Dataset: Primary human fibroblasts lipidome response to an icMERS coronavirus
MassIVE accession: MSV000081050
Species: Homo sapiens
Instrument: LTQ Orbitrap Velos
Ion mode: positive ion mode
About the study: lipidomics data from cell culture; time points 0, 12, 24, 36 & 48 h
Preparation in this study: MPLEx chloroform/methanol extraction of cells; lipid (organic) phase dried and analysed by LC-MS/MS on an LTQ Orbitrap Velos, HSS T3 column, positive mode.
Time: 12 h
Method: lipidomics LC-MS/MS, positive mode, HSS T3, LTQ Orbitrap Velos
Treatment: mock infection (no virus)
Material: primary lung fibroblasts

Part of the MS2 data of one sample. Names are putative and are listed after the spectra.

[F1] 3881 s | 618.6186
• 250.2538 : 0.04 [C17H32N+]
• 252.2694 : 0.14 [C17H34N+]
• 264.2690 : 1.00 [C18H34N+]
• 265.2723 : 0.10
• 278.2849 : 0.08 [C19H36N+]
• 282.2797 : 0.22 [C18H36NO+]
• 283.2827 : 0.02
• 296.2952 : 0.02
• 354.3740 : 0.03
• 600.6091 : 0.01
[F2] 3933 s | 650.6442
• 95.8872 : 0.05
• 252.2694 : 0.10 [C17H34N+]
• 264.2685 : 1.00 [C18H34N+]
• 282.2782 : 0.18 [C18H36NO+]
• 289.9738 : 0.06
• 297.0993 : 0.06
• 316.7252 : 0.06
• 632.6360 : 0.10 [C42H82NO2+ (loss of H2O)]
[F3] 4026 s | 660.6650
• 252.2797 : 0.02
• 264.2687 : 0.73 [C18H34N+]
• 264.8777 : 0.03
• 282.2828 : 0.06
• 292.3230 : 0.07
• 396.4867 : 0.06
• 630.7399 : 0.17
• 642.7189 : 1.00
• 643.3719 : 0.03
[F4] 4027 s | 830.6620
• 95.0853 : 0.06 [C7H11+]
• 109.1012 : 0.04 [C8H13+]
• 124.9997 : 0.04
• 184.0735 : 0.95 [C5H15NO4P+]
• 185.0772 : 0.12
• 186.0779 : 0.05
• 265.2526 : 0.07 [C18H33O+]
• 308.2949 : 0.04 [C20H38NO+]
• 425.3995 : 0.03
• 689.6440 : 1.00 [C45H85O4+]
[F5] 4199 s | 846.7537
• 95.0853 : 1.00 [C7H11+]
• 97.1010 : 0.34 [C7H13+]
• 109.1011 : 0.67 [C8H13+]
• 121.1012 : 0.81 [C9H13+]
• 123.1169 : 0.45 [C9H15+]
• 135.1170 : 0.68 [C10H15+]
• 184.0735 : 0.46
• 547.4721 : 0.35 [C35H63O4+]
• 549.4877 : 0.41 [C35H65O4+]
• 575.5035 : 0.76 [C37H67O4+]
[F6] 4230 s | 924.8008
• 95.0853 : 0.55 [C7H11+]
• 109.1012 : 0.39 [C8H13+]
• 121.1012 : 0.37 [C9H13+]
• 135.1170 : 0.33 [C10H15+]
• 339.2894 : 0.34 [C21H39O3+]
• 577.5190 : 1.00 [C37H69O4+]
• 578.5227 : 0.34
• 625.5189 : 0.85 [C41H69O4+]
• 626.5237 : 0.31
• 651.5345 : 0.60 [C43H71O4+]
[F7] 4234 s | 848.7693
• 95.0853 : 0.14 [C7H11+]
• 109.1011 : 0.10 [C8H13+]
• 121.1012 : 0.09 [C9H13+]
• 135.1169 : 0.08 [C10H15+]
• 237.2217 : 0.09 [C16H29O+]
• 265.2526 : 0.15 [C18H33O+]
• 549.4876 : 1.00 [C35H65O4+]
• 575.5035 : 0.57 [C37H67O4+]
• 577.5187 : 0.66 [C37H69O4+]
• 603.5345 : 0.19 [C39H71O4+]
[F8] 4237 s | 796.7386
• 95.0853 : 0.13 [C7H11+]
• 109.1011 : 0.11 [C8H13+]
• 123.1169 : 0.06 [C9H15+]
• 184.0735 : 0.36
• 211.2059 : 0.08 [C14H27O+]
• 239.2371 : 0.10 [C16H31O+]
• 495.4412 : 0.11 [C31H59O4+]
• 523.4720 : 1.00 [C33H63O4+]
• 537.4877 : 0.11 [C34H65O4+]
• 551.5034 : 0.54 [C35H67O4+]
[F9] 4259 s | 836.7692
• 95.0852 : 0.15 [C7H11+]
• 109.1010 : 0.12 [C8H13+]
• 184.0733 : 0.25
• 239.2368 : 0.10 [C16H31O+]
• 537.4875 : 0.42 [C34H65O4+]
• 549.4873 : 0.20 [C35H65O4+]
• 551.5028 : 0.36 [C35H67O4+]
• 563.5033 : 1.00 [C36H67O4+]
• 565.5184 : 0.23 [C36H69O4+]
• 577.5182 : 0.33 [C37H69O4+]
[F10] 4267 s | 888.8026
• 95.0852 : 0.22 [C7H11+]
• 109.1011 : 0.16 [C8H13+]
• 121.1011 : 0.14 [C9H13+]
• 135.1169 : 0.16 [C10H15+]
• 265.2523 : 0.16 [C18H33O+]
• 577.5189 : 0.22 [C37H69O4+]
• 589.5190 : 1.00 [C38H69O4+]
• 591.5343 : 0.20 [C38H71O4+]
• 603.5339 : 0.44 [C39H71O4+]
• 615.5349 : 0.26 [C40H71O4+]
[F11] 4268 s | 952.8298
• 91.0539 : 0.41 [C7H7+]
• 93.0696 : 0.48 [C7H9+]
• 95.0852 : 1.00 [C7H11+]
• 105.0697 : 0.40 [C8H9+]
• 107.0854 : 0.38 [C8H11+]
• 109.1010 : 0.65 [C8H13+]
• 121.1011 : 0.69 [C9H13+]
• 135.1169 : 0.61 [C10H15+]
• 603.5345 : 0.39 [C39H71O4+]
• 653.5497 : 0.40 [C43H73O4+]
[F12] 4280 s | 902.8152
• 95.0853 : 0.11 [C7H11+]
• 97.1010 : 0.06 [C7H13+]
• 109.1011 : 0.07 [C8H13+]
• 121.1012 : 0.08 [C9H13+]
• 135.1170 : 0.09 [C10H15+]
• 247.2423 : 0.07 [C18H31+]
• 265.2527 : 0.21 [C18H33O+]
• 339.2893 : 0.05 [C21H39O3+]
• 603.5348 : 1.00 [C39H71O4+]
• 604.5384 : 0.64
[F13] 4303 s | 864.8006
• 95.0853 : 0.25 [C7H11+]
• 109.1011 : 0.19 [C8H13+]
• 123.1168 : 0.12 [C9H15+]
• 184.0735 : 0.18
• 551.5038 : 0.18 [C35H67O4+]
• 563.5040 : 0.46 [C36H67O4+]
• 565.5188 : 0.66 [C36H69O4+]
• 577.5189 : 0.59 [C37H69O4+]
• 579.5345 : 0.31 [C37H71O4+]
• 591.5350 : 1.00 [C38H71O4+]
[F14] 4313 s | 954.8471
• 91.0539 : 0.40 [C7H7+]
• 93.0696 : 0.40 [C7H9+]
• 95.0853 : 1.00 [C7H11+]
• 105.0697 : 0.39 [C8H9+]
• 109.1011 : 0.57 [C8H13+]
• 119.0855 : 0.41 [C9H11+]
• 121.1011 : 0.48 [C9H13+]
• 131.0856 : 0.37 [C10H11+]
• 133.1012 : 0.37 [C10H13+]
• 135.1169 : 0.39 [C10H15+]
[F15] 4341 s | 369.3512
• 109.1011 : 0.06 [C8H13+]
• 135.1170 : 0.10 [C10H15+]
• 147.1170 : 0.14 [C11H15+]
• 149.1326 : 0.05 [C11H17+]
• 161.1326 : 0.14 [C12H17+]
• 175.1481 : 0.06 [C13H19+]
• 215.1797 : 0.05 [C16H23+]
• 243.2109 : 0.06 [C18H27+]
• 259.2423 : 0.06 [C19H31+]
• 369.3519 : 1.00 [C27H45+ (precursor)]
[F16] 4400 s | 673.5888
• 95.0852 : 0.05 [C7H11+]
• 109.1010 : 0.06 [C8H13+]
• 135.1170 : 0.08 [C10H15+]
• 147.1170 : 0.12 [C11H15+]
• 149.1325 : 0.07 [C11H17+]
• 161.1325 : 0.12 [C12H17+]
• 175.1482 : 0.07 [C13H19+]
• 305.2451 : 1.00 [C18H34NaO2+]
• 369.3517 : 0.33 [C27H45+]
• 673.5885 : 0.69 [C45H78NaO2+ (precursor)]

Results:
F1 (618.6186): Lipid: Cer 18:1;O2/23:0 (C41H81NO3, [M+H-H2O]+). Double-bond positions are not determined.
F2 (650.6442): Cer 18:1;O2/24:0, C42H83NO3, [M+H]+; ceramide by its class-specific fragments. Double-bond positions are not determined.
F3 (660.6650): [M+H-H2O]+ of Cer 18:1;O2/26:0, C44H87NO3 (rule-based lipid annotation). Double-bond positions are not determined.
F4 (830.6620): The ion is C47H93NO8P+. Likely class: Glycerophospholipids.
F5 (846.7537): Lipid: TG 50:3 (C53H96O6, [M+NH4]+). Sum composition; the individual chains are not resolved.
F6 (924.8008): Lipid: TG 56:6 (C59H102O6, [M+NH4]+).
F7 (848.7693): Lipid: TG 50:2 (C53H98O6, [M+NH4]+). Only the total of carbons and double bonds is known.
F8 (796.7386): triacylglycerol; TG 46:0; C49H94O6; [M+NH4]+. Sum composition; the individual chains are not resolved.
F9 (836.7692): Level 3: TG 49:1 | C52H98O6 | [M+NH4]+. Only the total of carbons and double bonds is known.
F10 (888.8026): Level 3: TG 53:3 | C56H102O6 | [M+NH4]+. Only the total of carbons and double bonds is known.
F11 (952.8298): [M+NH4]+ of TG 58:6, C61H106O6 (rule-based lipid annotation). Sum composition; the individual chains are not resolved.
F12 (902.8152): [M+NH4]+ of TG 54:3, C57H104O6 (rule-based lipid annotation). Only the total of carbons and double bonds is known.
F13 (864.8006): Level 3: TG 51:1 | C54H102O6 | [M+NH4]+. Sum composition; the individual chains are not resolved.
F14 (954.8471): [M+NH4]+ of TG 58:5, C61H108O6 (rule-based lipid annotation).
F15 (369.3512): The ion is C27H45+. Likely class: Steroids and steroid derivatives.
F16 (673.5888): C45H78NaO2+; most likely C45H78O2 as [M+Na]+. No structure assigned. Likely class: Steroids and steroid derivatives.
